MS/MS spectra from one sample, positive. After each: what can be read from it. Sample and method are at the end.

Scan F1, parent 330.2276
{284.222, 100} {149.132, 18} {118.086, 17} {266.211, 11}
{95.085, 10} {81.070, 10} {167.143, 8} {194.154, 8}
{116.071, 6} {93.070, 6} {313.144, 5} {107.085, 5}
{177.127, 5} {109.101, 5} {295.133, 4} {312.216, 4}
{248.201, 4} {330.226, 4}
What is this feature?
C17H32NO5+; most likely C17H31NO5 as [M+H]+. No structure assigned. Class: Carboxylic acids and derivatives. RT = 555 s.
Peaks: m/z 81.070 C6H9+; m/z 93.070 C7H9+; m/z 95.085 C7H11+; m/z 107.085 C8H11+; m/z 109.101 C8H13+; m/z 116.071 C5H10NO2+; m/z 118.086 C5H12NO2+; m/z 149.132 C11H17+; m/z 167.143 C11H19O+; m/z 177.127 C12H17O+; m/z 194.154 C12H20NO+; m/z 248.201 C16H26NO+; m/z 266.211 C16H28NO2+; m/z 284.222 C16H30NO3+; m/z 312.216 C17H30NO4+; m/z 330.226 C17H32NO5+ precursor

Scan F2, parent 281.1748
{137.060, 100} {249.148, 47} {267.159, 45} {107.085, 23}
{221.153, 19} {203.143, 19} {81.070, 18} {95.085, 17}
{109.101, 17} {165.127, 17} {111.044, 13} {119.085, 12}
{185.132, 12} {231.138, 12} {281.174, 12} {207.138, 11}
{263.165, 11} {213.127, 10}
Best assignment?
C16H25O4+; most likely C16H24O4 as [M+H]+. No structure assigned. RT = 556 s.
Peaks: m/z 81.070 C6H9+; m/z 95.085 C7H11+; m/z 107.085 C8H11+; m/z 109.101 C8H13+; m/z 111.044 C6H7O2+; m/z 119.085 C9H11+; m/z 137.060 C8H9O2+; m/z 165.127 C11H17O+; m/z 185.132 C14H17+; m/z 203.143 C14H19O+; m/z 207.138 C13H19O2+; m/z 213.127 C15H17O+; m/z 221.153 C14H21O2+; m/z 231.138 C15H19O2+; m/z 249.148 C15H21O3+; m/z 263.165 C16H23O3+; m/z 267.159 C15H23O4+; m/z 281.174 C16H25O4+ precursor

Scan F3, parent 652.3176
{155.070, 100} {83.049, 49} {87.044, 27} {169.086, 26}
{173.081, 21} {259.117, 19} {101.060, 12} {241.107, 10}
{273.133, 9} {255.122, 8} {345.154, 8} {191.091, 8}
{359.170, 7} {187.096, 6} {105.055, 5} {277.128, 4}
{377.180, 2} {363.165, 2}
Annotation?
C29H50NO15+; most likely C29H46O15 as [M+NH4]+. No structure assigned. Class: Carboxylic acids and derivatives. RT = 557 s.
Peaks: m/z 83.049 C5H7O+; m/z 87.044 C4H7O2+; m/z 101.060 C5H9O2+; m/z 105.055 C4H9O3+; m/z 155.070 C8H11O3+; m/z 169.086 C9H13O3+; m/z 173.081 C8H13O4+; m/z 187.096 C9H15O4+; m/z 191.091 C8H15O5+; m/z 241.107 C12H17O5+; m/z 255.122 C13H19O5+; m/z 259.117 C12H19O6+; m/z 273.133 C13H21O6+; m/z 277.128 C12H21O7+; m/z 345.154 C16H25O8+; m/z 359.170 C17H27O8+

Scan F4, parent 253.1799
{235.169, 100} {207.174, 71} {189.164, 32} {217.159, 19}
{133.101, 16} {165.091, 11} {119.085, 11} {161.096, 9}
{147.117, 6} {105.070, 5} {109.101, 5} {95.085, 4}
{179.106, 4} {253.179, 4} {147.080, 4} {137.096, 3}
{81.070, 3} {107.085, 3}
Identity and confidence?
C15H25O3+; most likely C15H24O3 as [M+H]+. No structure assigned. RT = 557 s.
Peaks: m/z 95.085 C7H11+; m/z 105.070 C8H9+; m/z 109.101 C8H13+; m/z 119.085 C9H11+; m/z 147.117 C11H15+; m/z 165.091 C10H13O2+; m/z 179.106 C11H15O2+; m/z 189.164 C14H21+; m/z 207.174 C14H23O+; m/z 217.159 C15H21O+; m/z 235.169 C15H23O2+; m/z 253.179 C15H25O3+ precursor

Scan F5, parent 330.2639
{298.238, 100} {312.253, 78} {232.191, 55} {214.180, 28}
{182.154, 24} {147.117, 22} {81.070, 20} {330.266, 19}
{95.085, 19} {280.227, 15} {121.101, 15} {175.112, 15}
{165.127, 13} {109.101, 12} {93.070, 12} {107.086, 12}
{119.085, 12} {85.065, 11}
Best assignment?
C18H36NO4+; most likely C18H35NO4 as [M+H]+. No structure assigned. RT = 558 s.
Peaks: m/z 81.070 C6H9+; m/z 85.065 C5H9O+; m/z 93.070 C7H9+; m/z 95.085 C7H11+; m/z 107.086 C8H11+; m/z 109.101 C8H13+; m/z 119.085 C9H11+; m/z 147.117 C11H15+; m/z 165.127 C11H17O+; m/z 175.112 C12H15O+; m/z 182.154 C11H20NO+; m/z 214.180 C12H24NO2+; m/z 232.191 C12H26NO3+; m/z 280.227 C17H30NO2+; m/z 298.238 C17H32NO3+; m/z 312.253 C18H34NO3+; m/z 330.266 C18H36NO4+ precursor

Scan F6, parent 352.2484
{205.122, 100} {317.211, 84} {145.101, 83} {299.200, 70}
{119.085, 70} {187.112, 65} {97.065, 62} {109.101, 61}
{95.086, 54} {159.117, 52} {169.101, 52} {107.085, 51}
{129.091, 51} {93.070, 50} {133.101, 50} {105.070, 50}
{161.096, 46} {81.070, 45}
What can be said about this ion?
C20H34NO4+; most likely C20H30O4 as [M+NH4]+. No structure assigned. RT = 559 s.
Peaks: m/z 81.070 C6H9+; m/z 93.070 C7H9+; m/z 95.086 C7H11+; m/z 97.065 C6H9O+; m/z 105.070 C8H9+; m/z 107.085 C8H11+; m/z 109.101 C8H13+; m/z 119.085 C9H11+; m/z 129.091 C7H13O2+; m/z 159.117 C12H15+; m/z 161.096 C11H13O+; m/z 169.101 C13H13+; m/z 187.112 C13H15O+; m/z 205.122 C13H17O2+; m/z 299.200 C20H27O2+; m/z 317.211 C20H29O3+

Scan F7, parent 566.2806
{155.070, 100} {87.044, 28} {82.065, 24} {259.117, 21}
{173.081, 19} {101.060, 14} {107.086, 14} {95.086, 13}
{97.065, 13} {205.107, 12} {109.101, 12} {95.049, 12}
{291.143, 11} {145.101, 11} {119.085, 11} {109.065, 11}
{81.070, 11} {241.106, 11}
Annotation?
The ion is C25H44NO13+. RT = 560 s.
Peaks: m/z 81.070 C6H9+; m/z 87.044 C4H7O2+; m/z 95.049 C6H7O+; m/z 95.086 C7H11+; m/z 97.065 C6H9O+; m/z 101.060 C5H9O2+; m/z 107.086 C8H11+; m/z 109.065 C7H9O+; m/z 109.101 C8H13+; m/z 119.085 C9H11+; m/z 155.070 C8H11O3+; m/z 173.081 C8H13O4+; m/z 205.107 C9H17O5+; m/z 241.106 C12H17O5+; m/z 259.117 C12H19O6+; m/z 291.143 C13H23O7+

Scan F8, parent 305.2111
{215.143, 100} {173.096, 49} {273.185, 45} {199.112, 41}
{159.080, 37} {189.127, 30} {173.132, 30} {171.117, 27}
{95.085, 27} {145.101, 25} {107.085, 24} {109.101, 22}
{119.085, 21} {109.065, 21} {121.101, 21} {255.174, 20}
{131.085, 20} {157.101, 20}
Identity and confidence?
The ion is C19H29O3+. RT = 561 s.
Peaks: m/z 95.085 C7H11+; m/z 107.085 C8H11+; m/z 109.065 C7H9O+; m/z 109.101 C8H13+; m/z 119.085 C9H11+; m/z 131.085 C10H11+; m/z 157.101 C12H13+; m/z 159.080 C11H11O+; m/z 171.117 C13H15+; m/z 173.096 C12H13O+; m/z 173.132 C13H17+; m/z 189.127 C13H17O+; m/z 215.143 C15H19O+; m/z 255.174 C18H23O+; m/z 273.185 C18H25O2+

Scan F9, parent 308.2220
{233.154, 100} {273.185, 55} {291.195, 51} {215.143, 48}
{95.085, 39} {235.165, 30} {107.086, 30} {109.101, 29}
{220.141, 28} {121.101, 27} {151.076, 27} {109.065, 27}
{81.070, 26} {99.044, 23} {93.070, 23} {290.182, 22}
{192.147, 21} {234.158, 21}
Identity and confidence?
The ion is C18H30NO3+. RT = 562 s.
Peaks: m/z 81.070 C6H9+; m/z 93.070 C7H9+; m/z 95.085 C7H11+; m/z 99.044 C5H7O2+; m/z 107.086 C8H11+; m/z 109.065 C7H9O+; m/z 109.101 C8H13+; m/z 151.076 C9H11O2+; m/z 215.143 C15H19O+; m/z 233.154 C15H21O2+; m/z 273.185 C18H25O2+; m/z 291.195 C18H27O3+

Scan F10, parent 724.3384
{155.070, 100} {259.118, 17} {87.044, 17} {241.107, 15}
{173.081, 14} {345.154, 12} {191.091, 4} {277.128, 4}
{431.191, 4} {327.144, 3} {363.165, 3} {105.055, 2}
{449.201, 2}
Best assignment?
C32H54NO17+; most likely C32H50O17 as [M+NH4]+. No structure assigned. Class: Carboxylic acids and derivatives. RT = 563 s.
Peaks: m/z 87.044 C4H7O2+; m/z 155.070 C8H11O3+; m/z 173.081 C8H13O4+; m/z 241.107 C12H17O5+; m/z 259.118 C12H19O6+; m/z 345.154 C16H25O8+
Structure candidates for C32H50O17 [M+NH4]+, most likely first: CC(O)CC(=O)OC(C)CC(=O)OC(C)CC(=O)OC(C)CC(=O)OC(C)CC(=O)OC(C)CC(=O)OC(C)CC(=O)OC(C)CC(=O)O (in silico): 0.24; other: 0.76

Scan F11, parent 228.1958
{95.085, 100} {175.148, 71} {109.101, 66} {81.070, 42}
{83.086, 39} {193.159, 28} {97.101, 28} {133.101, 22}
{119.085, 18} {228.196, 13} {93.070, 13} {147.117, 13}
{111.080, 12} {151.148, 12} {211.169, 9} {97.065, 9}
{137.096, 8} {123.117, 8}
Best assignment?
The ion is C13H26NO2+. Class: Fatty Acyls. RT = 563 s.
Peaks: m/z 81.070 C6H9+; m/z 83.086 C6H11+; m/z 93.070 C7H9+; m/z 95.085 C7H11+; m/z 97.065 C6H9O+; m/z 97.101 C7H13+; m/z 109.101 C8H13+; m/z 111.080 C7H11O+; m/z 119.085 C9H11+; m/z 123.117 C9H15+; m/z 147.117 C11H15+; m/z 151.148 C11H19+; m/z 175.148 C13H19+; m/z 193.159 C13H21O+; m/z 211.169 C13H23O2+; m/z 228.196 C13H26NO2+ precursor

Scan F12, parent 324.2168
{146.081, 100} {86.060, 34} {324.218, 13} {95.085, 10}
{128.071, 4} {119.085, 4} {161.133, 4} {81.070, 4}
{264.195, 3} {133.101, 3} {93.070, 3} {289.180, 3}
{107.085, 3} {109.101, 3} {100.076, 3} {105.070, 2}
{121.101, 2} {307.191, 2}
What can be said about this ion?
C18H30NO4+; most likely C18H29NO4 as [M+H]+. No structure assigned. RT = 563 s.
Peaks: m/z 86.060 C4H8NO+; m/z 95.085 C7H11+; m/z 128.071 C6H10NO2+; m/z 146.081 C6H12NO3+; m/z 324.218 C18H30NO4+ precursor

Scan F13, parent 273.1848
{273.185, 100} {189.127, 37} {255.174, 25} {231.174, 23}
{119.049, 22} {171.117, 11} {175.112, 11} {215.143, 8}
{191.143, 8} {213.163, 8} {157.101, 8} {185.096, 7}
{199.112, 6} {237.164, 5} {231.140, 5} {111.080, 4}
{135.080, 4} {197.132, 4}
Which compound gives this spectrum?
The ion is C18H25O2+. RT = 563 s.
Peaks: m/z 111.080 C7H11O+; m/z 119.049 C8H7O+; m/z 135.080 C9H11O+; m/z 157.101 C12H13+; m/z 171.117 C13H15+; m/z 175.112 C12H15O+; m/z 185.096 C13H13O+; m/z 189.127 C13H17O+; m/z 191.143 C13H19O+; m/z 197.132 C15H17+; m/z 199.112 C14H15O+; m/z 213.163 C16H21+; m/z 215.143 C15H19O+; m/z 231.174 C16H23O+; m/z 237.164 C18H21+; m/z 255.174 C18H23O+; m/z 273.185 C18H25O2+ precursor

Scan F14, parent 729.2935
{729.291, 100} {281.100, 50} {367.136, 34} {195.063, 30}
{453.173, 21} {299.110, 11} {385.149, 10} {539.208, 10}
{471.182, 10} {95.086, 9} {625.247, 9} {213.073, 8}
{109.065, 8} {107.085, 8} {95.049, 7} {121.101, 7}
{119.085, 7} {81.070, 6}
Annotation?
C32H50NaO17+; most likely C32H50O17 as [M+Na]+. No structure assigned. RT = 563 s.
Peaks: m/z 81.070 C6H9+; m/z 95.049 C6H7O+; m/z 95.086 C7H11+; m/z 107.085 C8H11+; m/z 109.065 C7H9O+; m/z 119.085 C9H11+; m/z 195.063 C8H12NaO4+; m/z 213.073 C8H14NaO5+; m/z 281.100 C12H18NaO6+; m/z 299.110 C12H20NaO7+; m/z 367.136 C16H24NaO8+; m/z 385.149 C18H25O9+; m/z 453.173 C20H30NaO10+; m/z 471.182 C20H32NaO11+; m/z 539.208 C24H36NaO12+; m/z 729.291 C32H50NaO17+ precursor
Structure candidates for C32H50O17 [M+Na]+, most likely first: CC(O)CC(=O)OC(C)CC(=O)OC(C)CC(=O)OC(C)CC(=O)OC(C)CC(=O)OC(C)CC(=O)OC(C)CC(=O)OC(C)CC(=O)O (in silico): 0.21; CCC(O)C(=O)OC(CC)C(=O)OC(CC)C(=O)OC(CC)C(=O)OC(CC)C(=O)OC(CC)C(=O)OC(CC)C(=O)OC(CC)C(=O)O: 0.07; other: 0.72

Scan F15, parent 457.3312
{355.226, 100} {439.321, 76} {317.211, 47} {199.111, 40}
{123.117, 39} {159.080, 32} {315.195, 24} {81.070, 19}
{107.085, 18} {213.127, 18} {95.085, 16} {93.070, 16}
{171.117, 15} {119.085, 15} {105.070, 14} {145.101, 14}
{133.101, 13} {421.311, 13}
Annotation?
The ion is C29H45O4+. RT = 565 s.
Peaks: m/z 81.070 C6H9+; m/z 93.070 C7H9+; m/z 95.085 C7H11+; m/z 105.070 C8H9+; m/z 107.085 C8H11+; m/z 119.085 C9H11+; m/z 123.117 C9H15+; m/z 159.080 C11H11O+; m/z 171.117 C13H15+; m/z 199.111 C14H15O+; m/z 213.127 C15H17O+; m/z 315.195 C20H27O3+; m/z 317.211 C20H29O3+; m/z 355.226 C23H31O3+; m/z 421.311 C29H41O2+; m/z 439.321 C29H43O3+

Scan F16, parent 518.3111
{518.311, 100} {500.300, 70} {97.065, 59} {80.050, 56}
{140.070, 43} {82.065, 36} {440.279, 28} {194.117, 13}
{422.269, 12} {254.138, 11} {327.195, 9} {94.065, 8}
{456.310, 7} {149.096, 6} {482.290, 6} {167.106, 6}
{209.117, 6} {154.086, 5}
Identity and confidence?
The ion is C29H44NO7+. RT = 567 s.
Peaks: m/z 80.050 C5H6N+; m/z 82.065 C5H8N+; m/z 94.065 C6H8N+; m/z 97.065 C6H9O+; m/z 140.070 C7H10NO2+; m/z 149.096 C10H13O+; m/z 154.086 C8H12NO2+; m/z 167.106 C10H15O2+; m/z 194.117 C11H16NO2+; m/z 209.117 C12H17O3+; m/z 254.138 C13H20NO4+; m/z 327.195 C21H27O3+; m/z 422.269 C27H36NO3+; m/z 440.279 C27H38NO4+; m/z 456.310 C28H42NO4+; m/z 482.290 C29H40NO5+; m/z 500.300 C29H42NO6+; m/z 518.311 C29H44NO7+ precursor

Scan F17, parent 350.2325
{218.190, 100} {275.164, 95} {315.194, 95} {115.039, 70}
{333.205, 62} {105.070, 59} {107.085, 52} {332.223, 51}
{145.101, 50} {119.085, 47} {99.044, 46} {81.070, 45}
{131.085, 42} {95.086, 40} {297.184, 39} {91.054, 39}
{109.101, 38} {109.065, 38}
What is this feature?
The ion is C20H32NO4+. RT = 568 s.
Peaks: m/z 81.070 C6H9+; m/z 91.054 C7H7+; m/z 95.086 C7H11+; m/z 99.044 C5H7O2+; m/z 105.070 C8H9+; m/z 107.085 C8H11+; m/z 109.065 C7H9O+; m/z 109.101 C8H13+; m/z 115.039 C5H7O3+; m/z 119.085 C9H11+; m/z 131.085 C10H11+; m/z 218.190 C15H24N+; m/z 275.164 C17H23O3+; m/z 297.184 C20H25O2+

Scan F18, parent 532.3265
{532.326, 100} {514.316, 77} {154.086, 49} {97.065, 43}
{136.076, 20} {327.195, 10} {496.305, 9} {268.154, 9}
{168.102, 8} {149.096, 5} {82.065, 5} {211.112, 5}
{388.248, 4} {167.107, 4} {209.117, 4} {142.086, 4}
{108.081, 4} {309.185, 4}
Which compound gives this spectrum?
C30H46NO7+; most likely C30H45NO7 as [M+H]+. No structure assigned. RT = 569 s.
Peaks: m/z 82.065 C5H8N+; m/z 97.065 C6H9O+; m/z 108.081 C7H10N+; m/z 136.076 C8H10NO+; m/z 142.086 C7H12NO2+; m/z 149.096 C10H13O+; m/z 154.086 C8H12NO2+; m/z 167.107 C10H15O2+; m/z 168.102 C9H14NO2+; m/z 209.117 C12H17O3+; m/z 211.112 C15H15O+; m/z 268.154 C14H22NO4+; m/z 309.185 C21H25O2+; m/z 327.195 C21H27O3+; m/z 388.248 C23H34NO4+; m/z 496.305 C30H42NO5+; m/z 514.316 C30H44NO6+; m/z 532.326 C30H46NO7+ precursor

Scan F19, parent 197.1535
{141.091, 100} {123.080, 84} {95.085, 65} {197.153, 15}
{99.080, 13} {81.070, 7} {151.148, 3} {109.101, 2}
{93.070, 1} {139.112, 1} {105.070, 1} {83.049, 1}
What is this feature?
The ion is C12H21O2+. RT = 569 s.
Peaks: m/z 81.070 C6H9+; m/z 95.085 C7H11+; m/z 99.080 C6H11O+; m/z 141.091 C8H13O2+; m/z 197.153 C12H21O2+ precursor

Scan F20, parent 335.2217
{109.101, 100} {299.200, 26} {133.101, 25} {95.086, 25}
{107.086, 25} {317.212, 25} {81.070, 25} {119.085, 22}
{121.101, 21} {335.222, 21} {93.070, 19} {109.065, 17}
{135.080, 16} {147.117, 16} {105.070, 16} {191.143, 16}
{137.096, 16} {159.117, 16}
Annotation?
The ion is C20H31O4+. RT = 570 s.
Peaks: m/z 81.070 C6H9+; m/z 93.070 C7H9+; m/z 95.086 C7H11+; m/z 105.070 C8H9+; m/z 107.086 C8H11+; m/z 109.065 C7H9O+; m/z 109.101 C8H13+; m/z 119.085 C9H11+; m/z 135.080 C9H11O+; m/z 137.096 C9H13O+; m/z 147.117 C11H15+; m/z 159.117 C12H15+; m/z 191.143 C13H19O+; m/z 299.200 C20H27O2+; m/z 317.212 C20H29O3+; m/z 335.222 C20H31O4+ precursor

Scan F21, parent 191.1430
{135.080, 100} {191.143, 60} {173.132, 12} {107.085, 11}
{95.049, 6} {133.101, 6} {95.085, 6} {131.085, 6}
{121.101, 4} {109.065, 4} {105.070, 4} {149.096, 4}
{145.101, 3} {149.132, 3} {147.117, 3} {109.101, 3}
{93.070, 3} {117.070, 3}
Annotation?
The ion is C13H19O+. RT = 572 s.
Peaks: m/z 95.049 C6H7O+; m/z 95.085 C7H11+; m/z 105.070 C8H9+; m/z 107.085 C8H11+; m/z 109.065 C7H9O+; m/z 131.085 C10H11+; m/z 135.080 C9H11O+; m/z 149.096 C10H13O+; m/z 173.132 C13H17+; m/z 191.143 C13H19O+ precursor

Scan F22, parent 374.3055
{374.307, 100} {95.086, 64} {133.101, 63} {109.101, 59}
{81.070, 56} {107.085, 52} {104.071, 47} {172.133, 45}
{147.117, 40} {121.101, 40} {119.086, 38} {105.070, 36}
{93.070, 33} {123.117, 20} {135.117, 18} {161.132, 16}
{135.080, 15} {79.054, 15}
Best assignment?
Tentative composition C24H40NO2+. RT = 574 s.
Peaks: m/z 79.054 C6H7+; m/z 81.070 C6H9+; m/z 93.070 C7H9+; m/z 95.086 C7H11+; m/z 104.071 C4H10NO2+; m/z 105.070 C8H9+; m/z 107.085 C8H11+; m/z 109.101 C8H13+; m/z 119.086 C9H11+; m/z 123.117 C9H15+; m/z 135.080 C9H11O+; m/z 135.117 C10H15+; m/z 147.117 C11H15+; m/z 161.132 C12H17+; m/z 172.133 C9H18NO2+; m/z 374.307 C24H40NO2+ precursor

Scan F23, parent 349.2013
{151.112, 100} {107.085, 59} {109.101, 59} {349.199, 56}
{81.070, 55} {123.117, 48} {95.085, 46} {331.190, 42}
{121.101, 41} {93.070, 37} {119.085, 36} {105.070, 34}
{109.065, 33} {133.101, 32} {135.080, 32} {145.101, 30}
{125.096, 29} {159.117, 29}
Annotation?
The ion is C20H29O5+. RT = 575 s.
Peaks: m/z 81.070 C6H9+; m/z 93.070 C7H9+; m/z 95.085 C7H11+; m/z 105.070 C8H9+; m/z 107.085 C8H11+; m/z 109.065 C7H9O+; m/z 109.101 C8H13+; m/z 119.085 C9H11+; m/z 123.117 C9H15+; m/z 125.096 C8H13O+; m/z 135.080 C9H11O+; m/z 151.112 C10H15O+; m/z 159.117 C12H15+; m/z 331.190 C20H27O4+; m/z 349.199 C20H29O5+ precursor

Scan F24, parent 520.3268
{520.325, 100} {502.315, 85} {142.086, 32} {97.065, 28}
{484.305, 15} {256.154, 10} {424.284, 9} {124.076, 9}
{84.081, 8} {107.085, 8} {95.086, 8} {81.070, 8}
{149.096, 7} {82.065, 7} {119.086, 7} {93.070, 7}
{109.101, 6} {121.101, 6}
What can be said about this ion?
The ion is C29H46NO7+. RT = 576 s.
Peaks: m/z 81.070 C6H9+; m/z 82.065 C5H8N+; m/z 84.081 C5H10N+; m/z 93.070 C7H9+; m/z 95.086 C7H11+; m/z 97.065 C6H9O+; m/z 107.085 C8H11+; m/z 109.101 C8H13+; m/z 119.086 C9H11+; m/z 124.076 C7H10NO+; m/z 142.086 C7H12NO2+; m/z 149.096 C10H13O+; m/z 256.154 C13H22NO4+; m/z 424.284 C27H38NO3+; m/z 484.305 C29H42NO5+; m/z 502.315 C29H44NO6+; m/z 520.325 C29H46NO7+ precursor

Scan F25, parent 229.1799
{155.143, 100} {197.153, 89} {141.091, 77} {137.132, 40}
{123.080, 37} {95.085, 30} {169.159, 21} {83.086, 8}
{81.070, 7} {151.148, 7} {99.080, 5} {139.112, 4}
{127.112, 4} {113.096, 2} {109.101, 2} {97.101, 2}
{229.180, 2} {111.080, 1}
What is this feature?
C13H25O3+; most likely C13H24O3 as [M+H]+. No structure assigned. RT = 576 s.
Peaks: m/z 81.070 C6H9+; m/z 83.086 C6H11+; m/z 95.085 C7H11+; m/z 99.080 C6H11O+; m/z 127.112 C8H15O+; m/z 137.132 C10H17+; m/z 139.112 C9H15O+; m/z 141.091 C8H13O2+; m/z 151.148 C11H19+; m/z 155.143 C10H19O+; m/z 169.159 C11H21O+; m/z 197.153 C12H21O2+; m/z 229.180 C13H25O3+ precursor

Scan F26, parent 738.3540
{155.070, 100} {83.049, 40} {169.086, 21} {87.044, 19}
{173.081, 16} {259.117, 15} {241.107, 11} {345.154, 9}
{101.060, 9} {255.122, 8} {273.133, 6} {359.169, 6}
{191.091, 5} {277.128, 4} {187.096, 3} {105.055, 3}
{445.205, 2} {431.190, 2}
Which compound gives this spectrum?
C33H56NO17+; most likely C33H52O17 as [M+NH4]+. No structure assigned. Class: Carboxylic acids and derivatives. RT = 577 s.
Peaks: m/z 83.049 C5H7O+; m/z 87.044 C4H7O2+; m/z 101.060 C5H9O2+; m/z 155.070 C8H11O3+; m/z 169.086 C9H13O3+; m/z 173.081 C8H13O4+; m/z 191.091 C8H15O5+; m/z 241.107 C12H17O5+; m/z 255.122 C13H19O5+; m/z 259.117 C12H19O6+; m/z 273.133 C13H21O6+; m/z 277.128 C12H21O7+; m/z 345.154 C16H25O8+; m/z 359.169 C17H27O8+

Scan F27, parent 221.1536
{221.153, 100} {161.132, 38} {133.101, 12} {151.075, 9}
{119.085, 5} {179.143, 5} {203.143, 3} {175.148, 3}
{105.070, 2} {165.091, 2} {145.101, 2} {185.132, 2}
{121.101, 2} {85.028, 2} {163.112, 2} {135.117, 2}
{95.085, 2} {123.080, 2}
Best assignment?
The ion is C14H21O2+. RT = 578 s.
Peaks: m/z 85.028 C4H5O2+; m/z 95.085 C7H11+; m/z 105.070 C8H9+; m/z 119.085 C9H11+; m/z 135.117 C10H15+; m/z 151.075 C9H11O2+; m/z 161.132 C12H17+; m/z 163.112 C11H15O+; m/z 165.091 C10H13O2+; m/z 175.148 C13H19+; m/z 179.143 C12H19O+; m/z 185.132 C14H17+; m/z 203.143 C14H19O+; m/z 221.153 C14H21O2+ precursor

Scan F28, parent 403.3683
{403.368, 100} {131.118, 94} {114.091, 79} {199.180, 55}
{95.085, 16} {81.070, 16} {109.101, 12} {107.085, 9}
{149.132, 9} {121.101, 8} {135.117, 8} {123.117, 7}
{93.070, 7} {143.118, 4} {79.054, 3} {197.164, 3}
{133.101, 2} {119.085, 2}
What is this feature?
C26H47N2O+; most likely C26H46N2O as [M+H]+. No structure assigned. RT = 578 s.
Peaks: m/z 81.070 C6H9+; m/z 93.070 C7H9+; m/z 95.085 C7H11+; m/z 107.085 C8H11+; m/z 109.101 C8H13+; m/z 114.091 C6H12NO+; m/z 123.117 C9H15+; m/z 131.118 C6H15N2O+; m/z 135.117 C10H15+; m/z 143.118 C7H15N2O+; m/z 149.132 C11H17+; m/z 199.180 C11H23N2O+; m/z 403.368 C26H47N2O+ precursor
Structure candidates for C26H46N2O [M+H]+, most likely first: CC(=O)NCCCCN(CC=C(C)C)CC=C(C)CCC=C(C)CCC=C(C)C (in silico): 0.16; other: 0.84

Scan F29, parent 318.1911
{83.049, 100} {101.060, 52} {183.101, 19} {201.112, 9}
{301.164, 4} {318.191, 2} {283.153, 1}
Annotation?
The ion is C15H28NO6+. RT = 579 s.
Peaks: m/z 83.049 C5H7O+; m/z 101.060 C5H9O2+; m/z 183.101 C10H15O3+; m/z 201.112 C10H17O4+; m/z 301.164 C15H25O6+; m/z 318.191 C15H28NO6+ precursor

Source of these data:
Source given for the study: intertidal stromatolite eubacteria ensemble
Instrument: Q Exactive
Study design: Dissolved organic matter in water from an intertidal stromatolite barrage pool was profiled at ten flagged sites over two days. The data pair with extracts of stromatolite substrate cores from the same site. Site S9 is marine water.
Material: pool water (dissolved organic matter)
Method: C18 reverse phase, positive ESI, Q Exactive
Extract: methanol (100%)
Setting: stromatolite barrage pool
Site: S7
Dataset: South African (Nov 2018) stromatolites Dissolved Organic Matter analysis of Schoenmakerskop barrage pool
